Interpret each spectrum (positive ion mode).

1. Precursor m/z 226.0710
pk 81.0710 57 "C6H9+"
pk 95.0867 141 "C7H11+"
pk 137.0477 50
pk 138.0557 86 "C7H8NO2+ (C3H4O3 lost)"
pk 155.0599 348
pk 165.0420 858 "C8H7NO3+•"
pk 166.0501 255 "C8H8NO3+ (C2H4O2 lost)"
pk 169.0759 158
pk 170.0834 220
pk 178.0519 123
pk 180.0680 482
pk 193.0386 59
pk 208.0604 999 "C10H10NO4+ (H2O lost)"
pk 209.0665 134
Annotation: Ion C10H12NO5+, likely [M+H]+ of C10H11NO5; structure open. Elutes at 12 s.
Structure candidates for C10H11NO5 [M+H]+, most likely first: HM2BOA, COc1ccc2c(c1OC)OC(O)C(=O)N2 24%; 4-hydroxy-7,8-dimethoxy-1,4-benzoxazin-3-one, COc1ccc2c(c1OC)OCC(=O)N2O 6%; COc1cc(O)c(NC(=O)C=O)c(OC)c1 (in silico) 5%; other 65%

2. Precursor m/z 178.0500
pk 95.0495 87 "C6H7O+ (C3HNO2 lost)"
pk 95.0608 65
pk 122.0602 116 "C7H8NO+ (C2O2 lost)"
pk 135.0315 85
pk 137.0822 264
pk 150.0550 999 "C8H8NO2+ (CO lost)"
pk 151.0584 120
pk 165.0421 386 "C8H7NO3+•"
pk 172.9524 32
pk 178.0498 363 "precursor"
Annotation: Best ion formula, uncertain: C9H8NO3+. Elutes at 3 s.

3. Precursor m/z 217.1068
pk 83.0506 204
pk 83.0866 41 "C6H11+"
pk 87.0454 128
pk 101.0612 120
pk 111.0443 418 "C6H7O2+"
pk 127.0768 44
pk 129.0548 218 "C6H9O3+ (C4H8O2 lost)"
pk 155.0702 999 "C8H11O3+ (C2H6O2 lost)"
pk 156.0750 48
pk 158.0831 62
pk 161.1415 32
pk 173.0811 460 "C8H13O4+ (C2H4O lost)"
pk 199.0978 31
pk 217.1072 581 "precursor"
Annotation: The ion is C10H17O5+. Elutes at 15 s.

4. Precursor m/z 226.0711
pk 81.0713 75
pk 83.0869 109
pk 95.0867 121 "C7H11+"
pk 97.1022 86
pk 138.0567 87
pk 155.0580 349 "C7H9NO3+•"
pk 165.0421 843 "C8H7NO3+•"
pk 166.0493 344
pk 169.0756 198
pk 170.0838 225
pk 178.0522 81
pk 180.0657 450 "C9H10NO3+ (CH2O2 lost)"
pk 208.0606 999 "C10H10NO4+ (H2O lost)"
pk 209.0664 106
Annotation: Ion C10H12NO5+, likely [M+H]+ of C10H11NO5; structure open. Elutes at 17 s.
Structure candidates for C10H11NO5 [M+H]+, most likely first: HM2BOA, COc1ccc2c(c1OC)OC(O)C(=O)N2 24%; 4-hydroxy-7,8-dimethoxy-1,4-benzoxazin-3-one, COc1ccc2c(c1OC)OCC(=O)N2O 6%; COc1cc(O)c(NC(=O)C=O)c(OC)c1 (in silico) 5%; other 65%

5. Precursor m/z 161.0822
pk 79.0297 157 "C4H3N2+ (C4H6N2 lost)"
pk 92.0499 95 "C6H6N+ (C2H3N3 lost)"
pk 93.0452 634 "C5H5N2+ (C3H4N2 lost)"
pk 95.0609 199 "C5H7N2+ (C3H2N2 lost)"
pk 96.0449 250
pk 107.0607 73 "C6H7N2+ (C2H2N2 lost)"
pk 108.0560 78 "C5H6N3+ (C3H3N lost)"
pk 111.0556 109
pk 113.0238 57
pk 119.0606 214 "C7H7N2+ (CH2N2 lost)"
pk 120.0559 979 "C6H6N3+ (C2H3N lost)"
pk 121.0643 257 "C6H7N3+•"
pk 134.0714 197 "C7H8N3+ (HCN lost)"
pk 161.0822 999 "precursor"
Annotation: The ion is C8H9N4+. Elutes at 18 s.

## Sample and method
Organism or sample type: Zea mays
Acquired on: Q-Exactive
Run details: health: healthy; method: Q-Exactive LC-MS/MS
Dataset: 3D-Maize I
Accession: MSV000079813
